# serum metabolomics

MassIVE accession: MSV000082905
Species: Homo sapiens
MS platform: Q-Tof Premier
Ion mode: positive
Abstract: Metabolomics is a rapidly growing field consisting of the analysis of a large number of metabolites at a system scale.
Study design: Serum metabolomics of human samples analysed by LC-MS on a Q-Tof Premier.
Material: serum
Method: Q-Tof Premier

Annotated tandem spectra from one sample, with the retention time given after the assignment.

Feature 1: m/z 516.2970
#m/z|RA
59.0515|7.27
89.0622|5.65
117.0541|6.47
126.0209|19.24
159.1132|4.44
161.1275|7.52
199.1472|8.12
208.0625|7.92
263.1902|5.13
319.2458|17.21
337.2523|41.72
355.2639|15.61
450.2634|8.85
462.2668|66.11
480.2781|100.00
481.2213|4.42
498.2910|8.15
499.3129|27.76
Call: Likely formula C26H45NO7S ([M+H]+, ion C26H46NO7S+). Observed at 3.79 min.
Chance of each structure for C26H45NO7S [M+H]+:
- CC(CCC(=O)NCCS(=O)(=O)O)C1CCC2C3(O)CCC4CC(O)CCC4(C)C3CC(O)C12C (0.08)
- taurohyocholic acid, CC(CCC(=O)NCCS(=O)(=O)O)C1CCC2C3C(O)C(O)C4CC(O)CCC4(C)C3CCC12C (0.05)
- something else (0.87)
Fragment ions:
- 498.2910 = C26H44NO6S+
- 480.2781 = C26H42NO5S+
- 462.2668 = C26H40NO4S+
- 355.2639 = C24H35O2+
- 337.2523 = C24H33O+
- 208.0625 = C10H10NO4+
- 117.0541 = C5H9O3+

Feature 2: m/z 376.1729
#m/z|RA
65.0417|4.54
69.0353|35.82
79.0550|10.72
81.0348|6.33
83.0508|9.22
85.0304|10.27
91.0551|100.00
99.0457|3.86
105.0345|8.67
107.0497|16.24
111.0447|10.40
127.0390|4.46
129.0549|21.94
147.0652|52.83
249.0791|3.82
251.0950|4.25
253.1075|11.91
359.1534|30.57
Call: Likely formula C20H22O6 ([M+NH4]+, ion C20H26NO6+). Observed at 4.52 min.
Chance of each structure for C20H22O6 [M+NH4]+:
- OCC(O)C1OC(c2ccccc2)OC2COC(c3ccccc3)OC21 (0.15)
- OCC1OC(c2ccccc2)OC2C(CO)OC(c3ccccc3)OC12 (0.09)
- OCC1OC(c2ccccc2)OCC(O)C2OC(c3ccccc3)OC12 (0.06)
- OC1COC(c2ccccc2)OCC2OC(c3ccccc3)OC2C1O (0.05)
- OC1COC(c2ccccc2)OC(C2COC(c3ccccc3)O2)C1O (0.05)
- something else (0.60)
Fragment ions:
- 359.1534 = C20H23O6+
- 253.1075 = C13H17O5+
- 147.0652 = C6H11O4+
- 129.0549 = C6H9O3+
- 127.0390 = C6H7O3+
- 111.0447 = C6H7O2+
- 107.0497 = C7H7O+
- 105.0345 = C7H5O+
- 91.0551 = C7H7+
- 83.0508 = C5H7O+
- 81.0348 = C5H5O+
- 79.0550 = C6H7+

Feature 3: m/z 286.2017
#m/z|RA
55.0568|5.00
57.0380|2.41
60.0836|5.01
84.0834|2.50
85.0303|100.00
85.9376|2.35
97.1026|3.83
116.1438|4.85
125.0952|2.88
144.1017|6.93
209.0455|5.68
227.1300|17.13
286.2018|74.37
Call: [M+H]+ of CAR 8:1, C15H27NO4; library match, given at the level the spectrum supports. Observed at 3.64 min.
Fragment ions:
- 286.2018 = precursor
- 227.1300 = C12H19O4+
- 144.1017 = C7H14NO2+
- 125.0952 = C8H13O+
- 97.1026 = C7H13+

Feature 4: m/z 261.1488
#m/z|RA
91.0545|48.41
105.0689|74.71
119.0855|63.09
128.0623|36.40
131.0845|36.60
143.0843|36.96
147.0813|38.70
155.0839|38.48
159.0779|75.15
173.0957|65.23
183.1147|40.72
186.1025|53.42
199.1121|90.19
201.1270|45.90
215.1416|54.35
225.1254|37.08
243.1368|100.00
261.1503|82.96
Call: Ion formula C16H21O3+; adduct and structure open. Observed at 4.33 min.
Fragment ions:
- 261.1503 = precursor
- 243.1368 = C16H19O2+
- 201.1270 = C14H17O+
- 199.1121 = C14H15O+
- 173.0957 = C12H13O+
- 147.0813 = C10H11O+
- 119.0855 = C9H11+
- 105.0689 = C8H9+
- 91.0545 = C7H7+

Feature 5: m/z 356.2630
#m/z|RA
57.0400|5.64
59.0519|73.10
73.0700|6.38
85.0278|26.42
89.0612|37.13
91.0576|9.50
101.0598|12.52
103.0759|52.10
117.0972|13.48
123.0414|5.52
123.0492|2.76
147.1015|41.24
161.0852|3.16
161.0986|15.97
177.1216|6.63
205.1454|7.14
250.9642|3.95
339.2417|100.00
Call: Likely formula C16H34O7 ([M+NH4]+, ion C16H38NO7+). Observed at 3.24 min.
Fragment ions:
- 339.2417 = C16H35O7+
- 147.1015 = C7H15O3+
- 103.0759 = C5H11O2+
- 101.0598 = C5H9O2+
- 89.0612 = C4H9O2+
- 85.0278 = C4H5O2+

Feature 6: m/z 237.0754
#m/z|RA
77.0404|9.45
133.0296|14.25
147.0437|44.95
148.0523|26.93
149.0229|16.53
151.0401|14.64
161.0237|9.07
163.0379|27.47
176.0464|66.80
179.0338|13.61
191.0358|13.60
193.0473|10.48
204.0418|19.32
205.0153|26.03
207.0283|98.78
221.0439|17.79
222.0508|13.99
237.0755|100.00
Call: Level 3: C12H12O5 | [M+H]+ | 6,7,8-trimethoxychromen-2-one or isomer | c1c(OC)c(OC)c(OC)c2oc(=O)ccc12. Observed at 4.01 min.
Fragment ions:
- 237.0755 = precursor
- 221.0439 = C11H9O5+
- 207.0283 = C10H7O5+
- 191.0358 = C10H7O4+
- 179.0338 = C9H7O4+
- 161.0237 = C9H5O3+
- 151.0401 = C8H7O3+
- 147.0437 = C9H7O2+
- 133.0296 = C8H5O2+

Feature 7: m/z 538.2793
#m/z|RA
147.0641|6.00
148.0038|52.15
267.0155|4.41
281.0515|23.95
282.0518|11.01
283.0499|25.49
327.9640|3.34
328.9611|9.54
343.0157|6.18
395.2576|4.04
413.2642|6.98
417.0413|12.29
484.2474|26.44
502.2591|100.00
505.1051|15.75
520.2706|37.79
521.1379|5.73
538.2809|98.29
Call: Likely formula C26H45NO7S ([M+Na]+, ion C26H45NNaO7S+). Likely class: Steroids and steroid derivatives. Observed at 4.15 min.
Chance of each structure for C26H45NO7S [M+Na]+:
- CC(CCC(=O)NCCS(=O)(=O)O)C1CCC2C3(O)CCC4CC(O)CCC4(C)C3CC(O)C12C (0.10)
- CC(CCC(=O)NCCS(=O)(=O)O)C1CCC2C3CC(O)C4CC(O)CCC4(C)C3CC(O)C12C (0.04)
- Taurocholic acid, CC(CCC(=O)NCCS(=O)(=O)O)C1CCC2C3C(O)CC4CC(O)CCC4(C)C3CC(O)C12C (0.03)
- something else (0.83)
Fragment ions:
- 538.2809 = precursor
- 520.2706 = C26H43NNaO6S+

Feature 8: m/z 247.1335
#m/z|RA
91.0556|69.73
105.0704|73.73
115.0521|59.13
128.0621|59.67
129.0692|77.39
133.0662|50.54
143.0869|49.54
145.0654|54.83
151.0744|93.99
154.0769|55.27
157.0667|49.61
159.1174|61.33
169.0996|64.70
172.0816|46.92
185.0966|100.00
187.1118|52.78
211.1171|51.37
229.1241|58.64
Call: Ion formula C15H19O3+; adduct and structure open. Observed at 4.33 min.
Fragment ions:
- 229.1241 = C15H17O2+
- 187.1118 = C13H15O+
- 185.0966 = C13H13O+
- 159.1174 = C12H15+
- 157.0667 = C11H9O+
- 145.0654 = C10H9O+
- 143.0869 = C11H11+
- 133.0662 = C9H9O+
- 129.0692 = C10H9+
- 105.0704 = C8H9+
- 91.0556 = C7H7+

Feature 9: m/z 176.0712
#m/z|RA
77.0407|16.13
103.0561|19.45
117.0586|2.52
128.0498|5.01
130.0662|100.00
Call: Indole-3-acetic acid, C10H9NO2, [M+H]+, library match (level 2). SMILES c1[nH]c2ccccc2c1CC(=O)O. Observed at 3.46 min.
Fragment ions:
- 130.0662 = C9H8N+ indolylmethyl (quinolinium)
- 128.0498 = C9H6N+

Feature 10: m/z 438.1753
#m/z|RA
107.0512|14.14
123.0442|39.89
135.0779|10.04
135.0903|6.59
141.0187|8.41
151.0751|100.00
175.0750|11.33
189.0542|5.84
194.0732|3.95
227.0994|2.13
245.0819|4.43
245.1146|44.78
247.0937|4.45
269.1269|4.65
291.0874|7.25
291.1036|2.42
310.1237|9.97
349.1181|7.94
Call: Likely formula C21H24O9 ([M+NH4]+, ion C21H28NO9+). Observed at 3.71 min.
Fragment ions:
- 291.0874 = C15H15O6+
- 245.0819 = C14H13O4+
- 189.0542 = C11H9O3+
- 175.0750 = C11H11O2+
- 151.0751 = C9H11O2+
- 141.0187 = C6H5O4+
- 123.0442 = C7H7O2+

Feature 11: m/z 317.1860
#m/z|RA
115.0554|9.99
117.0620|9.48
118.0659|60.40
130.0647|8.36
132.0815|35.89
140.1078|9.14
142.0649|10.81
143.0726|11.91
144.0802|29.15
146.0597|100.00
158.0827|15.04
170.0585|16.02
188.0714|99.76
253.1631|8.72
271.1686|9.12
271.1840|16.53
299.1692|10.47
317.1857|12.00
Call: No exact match. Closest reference: a known compound, CCC(C)C(NC(Cc1c[nH]c2ccccc12)C(=O)O)C(=O)O ([M+H]+ 319.1652), shifted by -1.9793 (+CH2 -O). So [M+H]+ of C18H24N2O3. The scaffold is a hypothesis. Observed at 4.11 min.
Fragment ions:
- 317.1857 = precursor
- 271.1840 = C17H23N2O+
- 188.0714 = C11H10NO2+
- 158.0827 = C7H12NO3+
- 146.0597 = C9H8NO+
- 144.0802 = C10H10N+
- 140.1078 = C8H14NO+
- 132.0815 = C9H10N+
- 130.0647 = C9H8N+
- 118.0659 = C8H8N+

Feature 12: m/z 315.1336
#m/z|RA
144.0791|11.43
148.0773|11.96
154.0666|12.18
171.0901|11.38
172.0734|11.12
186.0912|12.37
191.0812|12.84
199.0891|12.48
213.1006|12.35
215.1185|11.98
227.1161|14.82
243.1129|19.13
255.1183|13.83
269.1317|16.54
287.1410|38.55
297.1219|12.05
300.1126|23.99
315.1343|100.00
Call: Likely formula C17H18N2O4 ([M+H]+, ion C17H19N2O4+). Observed at 4.35 min.
Chance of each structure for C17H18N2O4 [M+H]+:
- C=CC1=C(C)C(=O)NC1=Cc1[nH]c(C=O)c(CCC(=O)O)c1C (0.07)
- C=CC1=C(C)C(=Cc2[nH]c(C=O)c(CCC(=O)O)c2C)NC1=O (0.03)
- something else (0.90)
Fragment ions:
- 315.1343 = precursor
- 287.1410 = C16H19N2O3+
- 269.1317 = C16H17N2O2+
- 243.1129 = C14H15N2O2+
- 215.1185 = C13H15N2O+
- 199.0891 = C12H11N2O+
- 191.0812 = C10H11N2O2+
- 186.0912 = C12H12NO+
- 154.0666 = C11H8N+
- 148.0773 = C9H10NO+

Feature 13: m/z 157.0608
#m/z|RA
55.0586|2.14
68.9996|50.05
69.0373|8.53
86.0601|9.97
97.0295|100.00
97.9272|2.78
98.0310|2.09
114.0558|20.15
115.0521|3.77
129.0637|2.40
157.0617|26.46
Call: Likely formula C6H8N2O3 ([M+H]+, ion C6H9N2O3+). Observed at 2.59 min.
Chance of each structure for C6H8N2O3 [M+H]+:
- 5-ethyl-1,3-diazinane-2,4,6-trione, CCC1C(=O)NC(=O)NC1=O (0.27)
- 6-(hydroxymethylidene)-5-methyl-1,3-diazinane-2,4-dione, CC1C(=O)NC(=O)NC1=CO (0.13)
- something else (0.60)
Fragment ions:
- 157.0617 = precursor
- 114.0558 = C5H8NO2+
- 97.0295 = C5H5O2+
- 86.0601 = C4H8NO+

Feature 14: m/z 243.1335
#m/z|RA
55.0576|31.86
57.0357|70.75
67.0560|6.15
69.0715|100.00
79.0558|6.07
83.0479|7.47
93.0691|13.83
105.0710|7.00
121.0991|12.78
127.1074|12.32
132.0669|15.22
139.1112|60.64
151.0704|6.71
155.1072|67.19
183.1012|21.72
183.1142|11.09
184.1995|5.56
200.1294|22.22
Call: Ion formula C11H19N2O4+; adduct and structure open. Observed at 3.93 min.
Chance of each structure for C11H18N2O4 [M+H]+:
- 5-(2-hydroxyethyl)-5-pentyl-1,3-diazinane-2,4,6-trione, CCCCCC1(CCO)C(=O)NC(=O)NC1=O (0.10)
- CC(C)CCC1(CCO)C(=O)NC(=O)NC1=O (0.09)
- 3'-Hydroxypentobarbital, CCC1(C(C)CC(C)O)C(=O)NC(=O)NC1=O (0.07)
- 5-ethyl-5-(5-hydroxypentan-2-yl)-1,3-diazinane-2,4,6-trione, CCC1(C(C)CCCO)C(=O)NC(=O)NC1=O (0.06)
- something else (0.68)
Fragment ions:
- 200.1294 = C10H18NO3+
- 183.1142 = C9H15N2O2+
- 183.1012 = C10H15O3+
- 155.1072 = C9H15O2+
- 139.1112 = C9H15O+
- 132.0669 = C5H10NO3+
- 121.0991 = C4H13N2O2+
- 105.0710 = C8H9+
- 93.0691 = C7H9+
- 79.0558 = C6H7+
- 69.0715 = C5H9+

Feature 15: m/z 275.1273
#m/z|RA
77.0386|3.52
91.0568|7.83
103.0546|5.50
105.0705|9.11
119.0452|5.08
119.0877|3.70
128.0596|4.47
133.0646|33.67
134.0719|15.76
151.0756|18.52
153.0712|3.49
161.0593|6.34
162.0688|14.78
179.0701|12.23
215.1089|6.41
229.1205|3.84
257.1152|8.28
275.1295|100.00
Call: Ion formula C16H19O4+; adduct and structure open. Observed at 3.93 min.
Fragment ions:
- 275.1295 = precursor
- 215.1089 = C14H15O2+
- 179.0701 = C10H11O3+
- 161.0593 = C10H9O2+
- 153.0712 = C12H9+
- 151.0756 = C9H11O2+
- 133.0646 = C9H9O+
- 105.0705 = C8H9+
- 103.0546 = C8H7+
- 77.0386 = C6H5+

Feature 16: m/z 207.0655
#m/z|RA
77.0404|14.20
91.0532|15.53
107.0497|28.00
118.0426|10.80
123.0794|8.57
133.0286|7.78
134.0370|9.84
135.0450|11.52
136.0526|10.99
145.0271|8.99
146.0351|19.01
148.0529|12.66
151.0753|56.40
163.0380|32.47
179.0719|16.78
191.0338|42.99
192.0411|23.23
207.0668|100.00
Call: Likely formula C11H10O4 ([M+H]+, ion C11H11O4+). Observed at 3.50 min.
Chance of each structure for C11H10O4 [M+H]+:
- Scoparone, COc1cc2ccc(=O)oc2cc1OC (0.26)
- something else (0.74)
Fragment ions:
- 207.0668 = precursor
- 191.0338 = C10H7O4+
- 179.0719 = C10H11O3+
- 151.0753 = C9H11O2+
- 135.0450 = C8H7O2+
- 133.0286 = C8H5O2+
- 107.0497 = C7H7O+
- 91.0532 = C7H7+

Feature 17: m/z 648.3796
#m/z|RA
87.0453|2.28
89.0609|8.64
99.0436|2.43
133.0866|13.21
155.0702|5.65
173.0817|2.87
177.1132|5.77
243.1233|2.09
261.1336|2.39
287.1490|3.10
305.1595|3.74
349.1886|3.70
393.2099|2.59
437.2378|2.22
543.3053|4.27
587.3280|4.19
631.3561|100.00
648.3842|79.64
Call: Likely formula C28H54O15 ([M+NH4]+, ion C28H58NO15+). Observed at 2.50 min.
Chance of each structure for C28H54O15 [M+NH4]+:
- OCCOCCOCCOCCOCCOCCOC1COC2C(OCCOCCOCCOCCOCCO)COC12 (in silico) (0.08)
- O=C(O)CCCCC(=O)OCCOCCOCCOCCOCCOCCOCCOCCOCCOCCOCCO (0.05)
- something else (0.87)
Fragment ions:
- 648.3842 = precursor
- 631.3561 = C28H55O15+
- 587.3280 = C26H51O14+
- 543.3053 = C24H47O13+
- 177.1132 = C8H17O4+
- 155.0702 = C8H11O3+
- 133.0866 = C6H13O3+
- 89.0609 = C4H9O2+

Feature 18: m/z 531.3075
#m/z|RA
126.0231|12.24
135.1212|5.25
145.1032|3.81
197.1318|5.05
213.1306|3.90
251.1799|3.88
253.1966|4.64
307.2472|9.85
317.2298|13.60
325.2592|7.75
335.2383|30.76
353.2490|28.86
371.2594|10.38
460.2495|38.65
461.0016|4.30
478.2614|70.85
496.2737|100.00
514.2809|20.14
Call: Tentative composition C26H47N2O7S+. Another ion of the same compound would help confirm this. Observed at 4.08 min.
Fragment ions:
- 514.2809 = C26H44NO7S+
- 496.2737 = C26H42NO6S+
- 478.2614 = C26H40NO5S+
- 371.2594 = C24H35O3+
- 325.2592 = C20H37OS+
- 253.1966 = C19H25+
- 197.1318 = C15H17+
- 126.0231 = C2H8NO3S+

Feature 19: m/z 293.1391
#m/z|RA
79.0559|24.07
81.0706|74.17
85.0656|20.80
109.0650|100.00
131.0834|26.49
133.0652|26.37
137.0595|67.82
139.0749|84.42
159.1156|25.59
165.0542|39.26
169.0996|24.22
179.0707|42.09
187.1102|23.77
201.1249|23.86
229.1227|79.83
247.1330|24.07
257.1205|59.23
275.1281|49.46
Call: Ion formula C16H21O5+; adduct and structure open. Observed at 4.15 min.
Fragment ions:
- 275.1281 = C16H19O4+
- 257.1205 = C16H17O3+
- 247.1330 = C15H19O3+
- 229.1227 = C15H17O2+
- 179.0707 = C10H11O3+
- 165.0542 = C9H9O3+
- 139.0749 = C8H11O2+
- 137.0595 = C8H9O2+
- 133.0652 = C9H9O+
- 109.0650 = C7H9O+
- 85.0656 = C5H9O+
- 81.0706 = C6H9+
- 79.0559 = C6H7+

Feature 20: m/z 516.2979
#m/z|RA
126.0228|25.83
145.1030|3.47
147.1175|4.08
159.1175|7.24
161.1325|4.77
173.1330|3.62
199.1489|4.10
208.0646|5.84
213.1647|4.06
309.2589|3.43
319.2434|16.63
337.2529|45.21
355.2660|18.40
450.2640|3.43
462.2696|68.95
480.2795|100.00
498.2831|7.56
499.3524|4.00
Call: [M+H]+ of C26H45NO7S. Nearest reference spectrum taurohyocholic acid, CC(CCC(=O)NCCS(=O)(=O)O)C1CCC2C3C(O)C(O)C4CC(O)CCC4(C)C3CCC12C; the fit is partial, so an isomer is as likely. Ambiguous: Taurocholic acid (CC(CCC(=O)NCCS(=O)(=O)O)C1CCC2C3C(O)CC4CC(O)CCC4(C)C3CC(O)C12C) fits too. Observed at 4.22 min.
Fragment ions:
- 480.2795 = C26H42NO5S+
- 462.2696 = C26H40NO4S+
- 337.2529 = C24H33O+
- 319.2434 = C24H31+
- 309.2589 = C23H33+
- 213.1647 = C16H21+
- 208.0646 = C7H14NO4S+
- 199.1489 = C15H19+
- 173.1330 = C13H17+
- 161.1325 = C12H17+
- 159.1175 = C12H15+
- 147.1175 = C11H15+
- 145.1030 = C11H13+
- 126.0228 = C2H8NO3S+

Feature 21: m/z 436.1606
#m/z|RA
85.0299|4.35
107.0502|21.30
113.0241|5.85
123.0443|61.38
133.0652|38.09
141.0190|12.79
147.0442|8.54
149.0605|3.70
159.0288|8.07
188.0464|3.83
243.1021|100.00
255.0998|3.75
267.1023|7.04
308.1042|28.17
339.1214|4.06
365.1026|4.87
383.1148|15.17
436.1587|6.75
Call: Likely formula C21H22O9 ([M+NH4]+, ion C21H26NO9+). Observed at 3.18 min.
Chance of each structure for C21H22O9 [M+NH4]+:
- Equol 7-O-glucuronide, O=C(O)C1OC(Oc2ccc3c(c2)OCC(c2ccc(O)cc2)C3)C(O)C(O)C1O (0.27)
- Equol 4'-O-glucuronide, O=C(O)C1OC(Oc2ccc(C3COc4cc(O)ccc4C3)cc2)C(O)C(O)C1O (0.09)
- something else (0.64)
Fragment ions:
- 436.1587 = precursor
- 383.1148 = C21H19O7+
- 365.1026 = C21H17O6+
- 339.1214 = C20H19O5+
- 267.1023 = C17H15O3+
- 243.1021 = C15H15O3+
- 159.0288 = C6H7O5+
- 147.0442 = C9H7O2+
- 141.0190 = C6H5O4+
- 133.0652 = C9H9O+
- 123.0443 = C7H7O2+
- 113.0241 = C5H5O3+
- 107.0502 = C7H7O+
- 85.0299 = C4H5O2+

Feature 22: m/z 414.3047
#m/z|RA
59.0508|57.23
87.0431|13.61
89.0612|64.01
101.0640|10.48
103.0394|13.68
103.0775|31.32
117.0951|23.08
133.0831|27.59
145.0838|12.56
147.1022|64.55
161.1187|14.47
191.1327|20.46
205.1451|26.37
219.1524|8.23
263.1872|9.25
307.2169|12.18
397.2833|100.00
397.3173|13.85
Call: Ion formula C19H44NO8+; adduct and structure open. Observed at 3.75 min.
Fragment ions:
- 397.2833 = C19H41O8+
- 205.1451 = C10H21O4+
- 161.1187 = C8H17O3+
- 147.1022 = C7H15O3+
- 103.0394 = C4H7O3+
- 89.0612 = C4H9O2+
- 87.0431 = C4H7O2+
- 59.0508 = C3H7O+

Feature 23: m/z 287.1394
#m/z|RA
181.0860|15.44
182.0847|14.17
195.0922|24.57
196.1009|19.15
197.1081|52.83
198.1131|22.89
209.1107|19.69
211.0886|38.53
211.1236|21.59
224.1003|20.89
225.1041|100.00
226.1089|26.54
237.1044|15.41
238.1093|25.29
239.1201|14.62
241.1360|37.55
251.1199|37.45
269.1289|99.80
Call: Likely formula C16H18N2O3 ([M+H]+, ion C16H19N2O3+). Observed at 4.24 min.
Fragment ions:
- 269.1289 = C16H17N2O2+
- 251.1199 = C16H15N2O+
- 241.1360 = C15H17N2O+
- 239.1201 = C15H15N2O+
- 237.1044 = C15H13N2O+
- 225.1041 = C14H13N2O+
- 211.1236 = C14H15N2+
- 211.0886 = C13H11N2O+
- 197.1081 = C13H13N2+
- 195.0922 = C13H11N2+
- 181.0860 = C10H13O3+

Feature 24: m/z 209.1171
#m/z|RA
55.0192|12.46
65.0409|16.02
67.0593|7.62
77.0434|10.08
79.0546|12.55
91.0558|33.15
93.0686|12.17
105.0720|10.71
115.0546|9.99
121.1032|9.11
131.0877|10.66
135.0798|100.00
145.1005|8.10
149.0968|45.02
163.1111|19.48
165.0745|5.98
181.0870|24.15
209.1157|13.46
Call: Ion formula C12H17O3+; adduct and structure open. Observed at 4.24 min.
Chance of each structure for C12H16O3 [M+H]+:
- O=C1CC2CCC(=O)C2CC=CCCO1 (0.06)
- ethyl 6-oxo-2,3,4,5-tetrahydro-1H-indene-3a-carboxylate, CCOC(=O)C12CCCC1=CC(=O)CC2 (0.05)
- something else (0.89)
Fragment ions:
- 209.1157 = precursor
- 181.0870 = C10H13O3+
- 163.1111 = C11H15O+
- 149.0968 = C10H13O+
- 145.1005 = C11H13+
- 135.0798 = C9H11O+
- 115.0546 = C9H7+
- 91.0558 = C7H7+
- 79.0546 = C6H7+
- 55.0192 = C3H3O+
